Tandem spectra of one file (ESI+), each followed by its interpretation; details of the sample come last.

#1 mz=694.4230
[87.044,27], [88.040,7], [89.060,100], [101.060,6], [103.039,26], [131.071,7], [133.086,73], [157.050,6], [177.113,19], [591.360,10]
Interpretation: Assigned ions: 177.113 C8H17O4+, 103.039 C4H7O3+, 89.060 C4H9O2+, 87.044 C4H7O2+. Likely formula C30H60O16 ([M+NH4]+, ion C30H64NO16+). Confidence 0.93. It comes off at 290 s.
Possible structures for C30H60O16 [M+NH4]+ (probability): 0.11 CCOC(=O)COCCOCCOCCOCCOCCOCCOCCOCCOCCOCCOCCOCCOCCO (in silico); 0.04 COCCOCCOCCOCCOCCOCCOCCOCCOCCOCCOCCOCCOCCOCC(=O)OC; 0.85 something else

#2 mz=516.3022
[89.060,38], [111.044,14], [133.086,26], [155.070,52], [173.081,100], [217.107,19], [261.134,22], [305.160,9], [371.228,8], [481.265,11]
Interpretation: Fragments: 173.081 C8H13O4+, 155.070 C8H11O3+, 89.060 C4H9O2+. Likely formula C22H42O12 ([M+NH4]+, ion C22H46NO12+). Confidence 0.97. It comes off at 306 s.
Possible structures for C22H42O12 [M+NH4]+ (probability): 0.30 O=C(O)CCCCC(=O)OCCOCCOCCOCCOCCOCCOCCOCCO; 0.70 something else

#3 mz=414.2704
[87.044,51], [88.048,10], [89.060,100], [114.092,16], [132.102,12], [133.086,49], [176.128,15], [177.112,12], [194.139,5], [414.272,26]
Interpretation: Fragment formulas: 89.060 C4H9O2+, 87.044 C4H7O2+. The ion is C18H40NO9+. Confidence 0.97. It comes off at 273 s.

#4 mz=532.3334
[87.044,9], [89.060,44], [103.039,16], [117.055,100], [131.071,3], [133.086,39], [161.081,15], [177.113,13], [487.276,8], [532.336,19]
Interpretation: Main product ions: 117.055 C5H9O3+, 103.039 C4H7O3+, 89.060 C4H9O2+. Likely formula C23H46O12 ([M+NH4]+, ion C23H50NO12+). Likely class: Carboxylic acids and derivatives. Confidence 0.98. It comes off at 287 s.
Possible structures for C23H46O12 [M+NH4]+ (probability): 0.30 CCOCCOCCOCCOCCOCCOCCOCCOCCOCCOCC(=O)OC; 0.08 CCOC(=O)CCOCCOCCOCCOCCOCCOCCOCCOCCOCCO; 0.62 something else

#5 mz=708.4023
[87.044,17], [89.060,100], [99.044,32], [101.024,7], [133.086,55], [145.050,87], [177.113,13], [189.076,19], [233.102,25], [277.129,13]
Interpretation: Peaks explained: 145.050 C6H9O4+, 89.060 C4H9O2+. Likely formula C30H58O17 ([M+NH4]+, ion C30H62NO17+). Confidence 0.98. It comes off at 313 s.
Possible structures for C30H58O17 [M+NH4]+ (probability): 0.11 O=C(O)CCC(=O)OCCOCCOCCOCCOCCOCCOCCOCCOCCOCCOCCOCCOCCO (in silico); 0.89 something else

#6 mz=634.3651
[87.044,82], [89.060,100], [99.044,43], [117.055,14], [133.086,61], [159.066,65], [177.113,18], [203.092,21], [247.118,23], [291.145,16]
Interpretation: Main product ions: 159.066 C7H11O4+, 99.044 C5H7O2+, 89.060 C4H9O2+, 87.044 C4H7O2+. Likely formula C27H52O15 ([M+NH4]+, ion C27H56NO15+). Confidence 0.96. It comes off at 313 s.
Possible structures for C27H52O15 [M+NH4]+ (probability): 0.16 O=C(O)CCCC(=O)OCCOCCOCCOCCOCCOCCOCCOCCOCCOCCOCCO (in silico); 0.84 something else

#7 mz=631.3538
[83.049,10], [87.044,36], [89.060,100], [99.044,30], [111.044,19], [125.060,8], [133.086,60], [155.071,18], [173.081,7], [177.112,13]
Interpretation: Peaks explained: 89.060 C4H9O2+, 87.044 C4H7O2+. The ion is C28H55O15+. Confidence 0.93. It comes off at 274 s.

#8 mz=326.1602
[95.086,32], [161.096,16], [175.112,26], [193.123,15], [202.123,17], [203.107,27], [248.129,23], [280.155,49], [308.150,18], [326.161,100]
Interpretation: Assigned ions: 280.155 C15H22NO4+, 203.107 C13H15O2+, 95.086 C7H11+. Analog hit: 3-Pyrrolidineacetic acid, 2-carboxy-4-[(1Z,3E,5R)-5-carboxy-1-methyl-1,3-hexadien-1-yl]-, (2S,3S,4S)- | CC(=CC=CC(C)C(=O)O)C1CNC(C(=O)O)C1CC(=O)O | [M+H]+ | delta +14.0157 | +CH2. Ion C16H24NO6+, neutral C16H23NO6. The link is tentative. It comes off at 265 s.

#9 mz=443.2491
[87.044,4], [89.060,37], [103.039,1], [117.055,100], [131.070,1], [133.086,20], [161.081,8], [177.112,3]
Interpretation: Peaks explained: 117.055 C5H9O3+, 89.060 C4H9O2+. Likely formula C19H38O11 ([M+H]+, ion C19H39O11+). Confidence 0.99. It comes off at 274 s.
Possible structures for C19H38O11 [M+H]+ (probability): 0.43 COC(=O)COCCOCCOCCOCCOCCOCCOCCOCCO; 0.10 O=C(O)CCOCCOCCOCCOCCOCCOCCOCCOCCO; 0.47 something else

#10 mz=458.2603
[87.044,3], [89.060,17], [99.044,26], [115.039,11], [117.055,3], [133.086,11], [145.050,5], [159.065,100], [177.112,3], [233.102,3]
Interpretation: Fragments: 159.065 C7H11O4+, 99.044 C5H7O2+, 89.060 C4H9O2+. Likely formula C19H36O11 ([M+NH4]+, ion C19H40NO11+). Likely class: Carboxylic acids and derivatives. Confidence 0.99. It comes off at 302 s.

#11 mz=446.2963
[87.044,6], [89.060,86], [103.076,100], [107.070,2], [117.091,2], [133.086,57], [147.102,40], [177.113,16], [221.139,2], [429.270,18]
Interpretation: Likely formula C19H40O10 ([M+NH4]+, ion C19H44NO10+). Likely class: Organooxygen compounds. Confidence 0.98. It comes off at 267 s.
Possible structures for C19H40O10 [M+NH4]+ (probability): 0.50 nonaethylene glycol monomethyl ether, COCCOCCOCCOCCOCCOCCOCCOCCOCCO; 0.50 something else

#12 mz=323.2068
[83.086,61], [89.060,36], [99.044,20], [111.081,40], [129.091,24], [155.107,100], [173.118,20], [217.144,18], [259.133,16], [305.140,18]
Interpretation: Peaks explained: 155.107 C9H15O2+, 83.086 C6H11+. Likely formula C15H30O7 ([M+H]+, ion C15H31O7+). Confidence 0.99. It comes off at 313 s.

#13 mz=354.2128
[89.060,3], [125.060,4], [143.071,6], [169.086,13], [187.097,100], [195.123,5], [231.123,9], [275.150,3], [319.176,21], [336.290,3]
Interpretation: Peaks explained: 319.176 C15H27O7+, 187.097 C9H15O4+. Likely formula C15H28O8 ([M+NH4]+, ion C15H32NO8+). Confidence 0.98. It comes off at 293 s.
Possible structures for C15H28O8 [M+NH4]+ (probability): 0.21 O=C(O)CCCCCC(=O)OCCOCCOCCOCCO (in silico); 0.79 something else

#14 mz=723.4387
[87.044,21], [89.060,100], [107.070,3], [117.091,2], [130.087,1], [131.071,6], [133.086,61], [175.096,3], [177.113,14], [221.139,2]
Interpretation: Fragment formulas: 89.060 C4H9O2+, 87.044 C4H7O2+. [M+H]+ of C32H66O17: HO-PEG16-OH, OCCOCCOCCOCCOCCOCCOCCOCCOCCOCCOCCOCCOCCOCCOCCOCCO. Confidence 0.95. It comes off at 301 s.
Possible structures for C32H66O17 [M+H]+ (probability): 0.95 HO-PEG16-OH, OCCOCCOCCOCCOCCOCCOCCOCCOCCOCCOCCOCCOCCOCCOCCOCCO; 0.05 something else

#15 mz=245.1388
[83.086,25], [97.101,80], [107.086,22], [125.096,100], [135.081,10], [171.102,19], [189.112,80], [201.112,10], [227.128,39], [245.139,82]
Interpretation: Peaks explained: 189.112 C9H17O4+, 125.096 C8H13O+. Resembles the [M+H]+ spectrum of Diethyl 2-methyl-3-oxosuccinate (CCOC(=O)C(=O)C(C)C(=O)OCC, m/z 203.0914); the precursor differs by +C3H6. Likely C12H20O5, observed as [M+H]+. The formula is firmer than the structure. It comes off at 300 s.

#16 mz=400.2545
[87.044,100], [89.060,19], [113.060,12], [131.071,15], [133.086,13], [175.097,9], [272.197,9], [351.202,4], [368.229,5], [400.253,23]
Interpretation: Fragment formulas: 131.071 C6H11O3+, 113.060 C6H9O2+, 89.060 C4H9O2+, 87.044 C4H7O2+. Likely formula C17H34O9 ([M+NH4]+, ion C17H38NO9+). Confidence 0.92. It comes off at 276 s.

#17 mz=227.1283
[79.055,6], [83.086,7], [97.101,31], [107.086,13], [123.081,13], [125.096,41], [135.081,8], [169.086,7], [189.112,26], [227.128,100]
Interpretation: Main product ions: 189.112 C9H17O4+, 125.096 C8H13O+, 97.101 C7H13+. The ion is C12H19O4+. Confidence 1.00. It comes off at 300 s.

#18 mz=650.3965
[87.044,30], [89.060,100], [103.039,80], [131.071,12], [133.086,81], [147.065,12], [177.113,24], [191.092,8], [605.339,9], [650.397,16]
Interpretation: Main product ions: 177.113 C8H17O4+, 103.039 C4H7O3+, 89.060 C4H9O2+, 87.044 C4H7O2+. Likely formula C28H56O15 ([M+NH4]+, ion C28H60NO15+). Confidence 0.98. It comes off at 280 s.
Possible structures for C28H56O15 [M+NH4]+ (probability): 0.06 CCOC(=O)COCCOCCOCCOCCOCCOCCOCCOCCOCCOCCOCCOCCO (in silico); 0.04 COC(=O)CCOCCOCCOCCOCCOCCOCCOCCOCCOCCOCCOCCOCCO; 0.90 something else

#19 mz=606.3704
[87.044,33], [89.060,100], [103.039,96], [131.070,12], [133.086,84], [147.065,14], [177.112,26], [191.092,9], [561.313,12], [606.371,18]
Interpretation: Fragment formulas: 103.039 C4H7O3+, 89.060 C4H9O2+. Likely formula C26H52O14 ([M+NH4]+, ion C26H56NO14+). Confidence 0.99. It comes off at 271 s.
Possible structures for C26H52O14 [M+NH4]+ (probability): 0.11 CCOC(=O)COCCOCCOCCOCCOCCOCCOCCOCCOCCOCCOCCO (in silico); 0.06 COC(=O)CCOCCOCCOCCOCCOCCOCCOCCOCCOCCOCCOCCO; 0.83 something else

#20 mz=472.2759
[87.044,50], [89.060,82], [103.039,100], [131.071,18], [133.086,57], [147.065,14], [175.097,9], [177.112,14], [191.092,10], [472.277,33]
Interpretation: Fragments: 177.112 C8H17O4+, 147.065 C6H11O4+, 131.071 C6H11O3+, 103.039 C4H7O3+, 89.060 C4H9O2+, 87.044 C4H7O2+. Likely formula C20H38O11 ([M+NH4]+, ion C20H42NO11+). Confidence 0.84. It comes off at 292 s.
Possible structures for C20H38O11 [M+NH4]+ (probability): 0.15 O=C1COCCOCCOCCOCCOCCOCCOCCOCCOCCO1 (in silico); 0.03 C=COCCOCCOCCOCCOCCOCCOCCOCCOCC(=O)O; 0.82 something else

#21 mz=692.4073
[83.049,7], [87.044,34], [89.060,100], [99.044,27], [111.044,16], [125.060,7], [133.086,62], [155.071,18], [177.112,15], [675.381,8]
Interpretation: Assigned ions: 89.060 C4H9O2+, 87.044 C4H7O2+. Likely formula C30H58O16 ([M+NH4]+, ion C30H62NO16+). Confidence 0.98. It comes off at 281 s.

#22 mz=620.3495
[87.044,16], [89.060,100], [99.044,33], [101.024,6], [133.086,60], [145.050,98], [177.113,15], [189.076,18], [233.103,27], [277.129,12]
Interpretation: Main product ions: 145.050 C6H9O4+, 89.060 C4H9O2+. Likely formula C26H50O15 ([M+NH4]+, ion C26H54NO15+). Confidence 0.99. It comes off at 298 s.
Possible structures for C26H50O15 [M+NH4]+ (probability): 0.13 O=C(O)CCC(=O)OCCOCCOCCOCCOCCOCCOCCOCCOCCOCCOCCO (in silico); 0.87 something else

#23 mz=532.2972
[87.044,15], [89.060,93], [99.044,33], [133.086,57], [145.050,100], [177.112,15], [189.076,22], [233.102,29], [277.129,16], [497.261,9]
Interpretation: Main product ions: 145.050 C6H9O4+, 89.060 C4H9O2+. Likely formula C22H42O13 ([M+NH4]+, ion C22H46NO13+). Confidence 0.99. It comes off at 279 s.
Possible structures for C22H42O13 [M+NH4]+ (probability): 0.16 O=C(O)CCC(=O)OCCOCCOCCOCCOCCOCCOCCOCCOCCO (in silico); 0.84 something else

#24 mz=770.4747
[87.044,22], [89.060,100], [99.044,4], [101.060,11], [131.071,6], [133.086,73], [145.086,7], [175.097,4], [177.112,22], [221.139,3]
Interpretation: Main product ions: 177.112 C8H17O4+, 145.086 C7H13O3+, 131.071 C6H11O3+, 101.060 C5H9O2+, 89.060 C4H9O2+, 87.044 C4H7O2+. Likely formula C33H68O18 ([M+NH4]+, ion C33H72NO18+). Confidence 0.90. It comes off at 285 s.
Possible structures for C33H68O18 [M+NH4]+ (probability): 0.13 OCCOCCOCCOCCOCCOCC(COCCOCCOCCOCCOCCO)OCCOCCOCCOCCOCCO; 0.87 something else

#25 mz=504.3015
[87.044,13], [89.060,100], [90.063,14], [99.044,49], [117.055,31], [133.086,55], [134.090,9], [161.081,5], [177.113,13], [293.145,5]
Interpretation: Assigned ions: 99.044 C5H7O2+, 89.060 C4H9O2+. Likely formula C21H42O12 ([M+NH4]+, ion C21H46NO12+). Confidence 0.94. It comes off at 264 s.
Possible structures for C21H42O12 [M+NH4]+ (probability): 0.30 O=C(O)CCOCCOCCOCCOCCOCCOCCOCCOCCOCCO; 0.22 COC(=O)COCCOCCOCCOCCOCCOCCOCCOCCOCCO; 0.48 something else

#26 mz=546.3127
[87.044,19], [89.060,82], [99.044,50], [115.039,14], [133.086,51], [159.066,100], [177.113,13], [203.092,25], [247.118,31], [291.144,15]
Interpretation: Assigned ions: 159.066 C7H11O4+, 99.044 C5H7O2+, 89.060 C4H9O2+. Likely formula C23H44O13 ([M+NH4]+, ion C23H48NO13+). Confidence 0.97. It comes off at 294 s.
Possible structures for C23H44O13 [M+NH4]+ (probability): 0.12 O=C(O)CCCC(=O)OCCOCCOCCOCCOCCOCCOCCOCCOCCO (in silico); 0.88 something else

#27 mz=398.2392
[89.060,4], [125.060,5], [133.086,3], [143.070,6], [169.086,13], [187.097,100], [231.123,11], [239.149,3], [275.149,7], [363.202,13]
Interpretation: Likely formula C17H32O9 ([M+NH4]+, ion C17H36NO9+). Confidence 0.97. It comes off at 306 s.
Possible structures for C17H32O9 [M+NH4]+ (probability): 0.16 O=C(O)CCCCCC(=O)OCCOCCOCCOCCOCCO (in silico); 0.84 something else

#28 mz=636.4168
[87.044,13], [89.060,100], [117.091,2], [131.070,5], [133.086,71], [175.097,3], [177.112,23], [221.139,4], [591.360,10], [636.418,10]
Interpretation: Peaks explained: 177.112 C8H17O4+, 89.060 C4H9O2+, 87.044 C4H7O2+. Likely formula C28H58O14 ([M+NH4]+, ion C28H62NO14+). Confidence 0.94. It comes off at 276 s.
Possible structures for C28H58O14 [M+NH4]+ (probability): 0.19 CCOCCOCCOCCOCCOCCOCCOCCOCCOCCOCCOCCOCCOCCO; 0.13 OCCOCCOCCOCCOCCOCCOCCCCOCCOCCOCCOCCOCCOCCO (in silico); 0.68 something else

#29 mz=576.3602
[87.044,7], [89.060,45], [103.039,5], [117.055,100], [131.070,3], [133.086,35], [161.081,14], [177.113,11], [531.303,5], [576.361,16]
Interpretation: Peaks explained: 117.055 C5H9O3+, 89.060 C4H9O2+. Likely formula C25H50O13 ([M+NH4]+, ion C25H54NO13+). Confidence 0.98. It comes off at 295 s.
Possible structures for C25H50O13 [M+NH4]+ (probability): 0.29 CCOCCOCCOCCOCCOCCOCCOCCOCCOCCOCCOCC(=O)OC; 0.06 CCOC(=O)CCOCCOCCOCCOCCOCCOCCOCCOCCOCCOCCO; 0.65 something else

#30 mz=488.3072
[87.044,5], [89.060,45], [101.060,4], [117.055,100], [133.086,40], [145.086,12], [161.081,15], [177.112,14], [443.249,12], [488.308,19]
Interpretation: Fragments: 161.081 C7H13O4+, 117.055 C5H9O3+, 89.060 C4H9O2+. The ion is C21H46NO11+. Confidence 1.00. It comes off at 272 s.

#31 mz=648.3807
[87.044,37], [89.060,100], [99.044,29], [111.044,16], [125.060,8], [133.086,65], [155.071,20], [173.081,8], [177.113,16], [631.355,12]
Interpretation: Peaks explained: 89.060 C4H9O2+, 87.044 C4H7O2+. Likely formula C28H54O15 ([M+NH4]+, ion C28H58NO15+). Confidence 0.97. It comes off at 273 s.
Possible structures for C28H54O15 [M+NH4]+ (probability): 0.14 OCCOCCOCCOCCOCCOCCOC1COC2C(OCCOCCOCCOCCOCCO)COC12 (in silico); 0.86 something else

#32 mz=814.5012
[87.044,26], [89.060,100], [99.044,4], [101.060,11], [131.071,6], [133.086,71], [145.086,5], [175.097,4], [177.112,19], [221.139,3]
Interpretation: Main product ions: 177.112 C8H17O4+, 89.060 C4H9O2+, 87.044 C4H7O2+. Likely formula C35H72O19 ([M+NH4]+, ion C35H76NO19+). Confidence 0.90. It comes off at 293 s.
Possible structures for C35H72O19 [M+NH4]+ (probability): 0.08 OCCOCCOCCOCCOCCOCCOCCOCCOCCOCCOCCOCCOCCOCCOCCOCCOCC(O)CO (in silico); 0.05 OCCOCCOCCOCCOCC(COCCOCCOCCO)(COCCOCCOCCOCCO)COCCOCCOCCOCCO; 0.87 something else

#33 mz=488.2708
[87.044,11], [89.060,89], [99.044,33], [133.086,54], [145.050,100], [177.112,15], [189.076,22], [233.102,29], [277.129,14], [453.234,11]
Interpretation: Fragment formulas: 233.102 C10H17O6+, 189.076 C8H13O5+, 177.112 C8H17O4+, 145.050 C6H9O4+, 99.044 C5H7O2+, 89.060 C4H9O2+. Likely formula C20H38O12 ([M+NH4]+, ion C20H42NO12+). Confidence 1.00. It comes off at 267 s.
Possible structures for C20H38O12 [M+NH4]+ (probability): 0.19 O=C(O)CCC(=O)OCCOCCOCCOCCOCCOCCOCCOCCO (in silico); 0.81 something else

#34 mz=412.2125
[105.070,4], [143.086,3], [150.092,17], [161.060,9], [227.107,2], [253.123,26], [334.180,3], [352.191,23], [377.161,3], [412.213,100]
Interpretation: Ion formula probably C24H30NO5+. Confidence 0.88. It comes off at 287 s.

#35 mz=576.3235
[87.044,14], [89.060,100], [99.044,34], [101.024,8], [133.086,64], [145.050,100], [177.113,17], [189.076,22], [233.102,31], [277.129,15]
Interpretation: Peaks explained: 145.050 C6H9O4+, 89.060 C4H9O2+. Likely formula C24H46O14 ([M+NH4]+, ion C24H50NO14+). Confidence 0.99. It comes off at 289 s.
Possible structures for C24H46O14 [M+NH4]+ (probability): 0.16 O=C(O)CCC(=O)OCCOCCOCCOCCOCCOCCOCCOCCOCCOCCO (in silico); 0.84 something else

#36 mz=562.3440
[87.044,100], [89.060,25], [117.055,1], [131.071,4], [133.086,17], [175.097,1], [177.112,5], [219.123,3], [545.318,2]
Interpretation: Fragment formulas: 89.060 C4H9O2+, 87.044 C4H7O2+. Likely formula C24H48O13 ([M+NH4]+, ion C24H52NO13+). Confidence 1.00. It comes off at 306 s.
Possible structures for C24H48O13 [M+NH4]+ (probability): 0.22 CC(=O)OCCOCCOCCOCCOCCOCCOCCOCCOCCOCCOCCO (in silico); 0.78 something else

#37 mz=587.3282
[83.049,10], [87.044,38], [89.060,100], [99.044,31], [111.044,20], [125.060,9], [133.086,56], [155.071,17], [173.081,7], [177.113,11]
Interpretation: Fragments: 99.044 C5H7O2+, 89.060 C4H9O2+, 87.044 C4H7O2+. The ion is C26H51O14+. Confidence 0.97. It comes off at 264 s.

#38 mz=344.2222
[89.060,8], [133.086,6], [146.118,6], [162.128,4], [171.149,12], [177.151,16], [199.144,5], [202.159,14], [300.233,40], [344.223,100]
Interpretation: Fragments: 300.233 C20H30NO+, 202.159 C14H20N+, 162.128 C11H16N+, 146.118 C7H16NO2+. The ion is C21H30NO3+. Confidence 1.00. It comes off at 313 s.
Possible structures for C21H29NO3 [M+H]+ (probability): 0.30 CCc1cc(CCC2(C3CCCC3)CC(=O)CC(=O)O2)cc(CC)n1; 0.70 something else

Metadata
Source given for the study: environmental samples
MS platform: Q Exactive
Preparation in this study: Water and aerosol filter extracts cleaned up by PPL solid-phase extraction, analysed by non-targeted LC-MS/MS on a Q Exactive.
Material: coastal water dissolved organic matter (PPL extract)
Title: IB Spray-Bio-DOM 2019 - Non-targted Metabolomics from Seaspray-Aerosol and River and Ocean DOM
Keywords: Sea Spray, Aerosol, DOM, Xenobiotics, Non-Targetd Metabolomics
